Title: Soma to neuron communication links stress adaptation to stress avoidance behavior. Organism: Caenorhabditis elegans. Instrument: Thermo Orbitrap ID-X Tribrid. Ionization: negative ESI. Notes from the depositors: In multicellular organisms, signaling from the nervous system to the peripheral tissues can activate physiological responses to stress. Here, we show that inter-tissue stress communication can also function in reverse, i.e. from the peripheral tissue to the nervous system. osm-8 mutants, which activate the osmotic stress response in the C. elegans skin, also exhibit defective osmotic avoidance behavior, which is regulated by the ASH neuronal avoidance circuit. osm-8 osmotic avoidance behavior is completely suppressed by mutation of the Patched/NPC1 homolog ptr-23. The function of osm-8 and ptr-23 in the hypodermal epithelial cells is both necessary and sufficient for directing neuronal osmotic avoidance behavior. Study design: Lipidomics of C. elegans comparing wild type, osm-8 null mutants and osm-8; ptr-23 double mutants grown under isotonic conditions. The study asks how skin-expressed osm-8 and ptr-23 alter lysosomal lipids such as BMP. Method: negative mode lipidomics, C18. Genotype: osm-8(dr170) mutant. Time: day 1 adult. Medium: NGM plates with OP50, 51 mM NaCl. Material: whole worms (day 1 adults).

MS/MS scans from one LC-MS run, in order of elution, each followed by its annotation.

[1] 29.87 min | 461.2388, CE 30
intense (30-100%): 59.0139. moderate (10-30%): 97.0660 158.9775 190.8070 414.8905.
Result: Peaks explained: 158.9775 CH3O9-, 97.0660 C6H9O-, 59.0139 C2H3O2-. Composition C22H37O10-; not identified further. Confidence 0.98.

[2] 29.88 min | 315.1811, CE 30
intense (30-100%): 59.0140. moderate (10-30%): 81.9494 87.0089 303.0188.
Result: Main product ions: 87.0089 C3H3O3-, 59.0140 C2H3O2-. Composition C16H27O6-; not identified further. Confidence 0.97.

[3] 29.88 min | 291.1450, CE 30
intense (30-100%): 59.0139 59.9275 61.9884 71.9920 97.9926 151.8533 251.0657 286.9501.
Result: Unknown.

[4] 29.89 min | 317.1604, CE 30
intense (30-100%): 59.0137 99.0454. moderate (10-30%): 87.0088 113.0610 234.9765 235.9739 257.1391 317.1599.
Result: Main product ions: 257.1391 C13H21O5-, 99.0454 C5H7O2-, 87.0088 C3H3O3-, 59.0137 C2H3O2-. Tentative composition C15H25O7-. Confidence 0.84.

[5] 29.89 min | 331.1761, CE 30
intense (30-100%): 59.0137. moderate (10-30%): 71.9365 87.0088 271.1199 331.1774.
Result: Fragment formulas: 87.0088 C3H3O3-, 59.0137 C2H3O2-. Composition C16H27O7-; not identified further. Confidence 0.98.
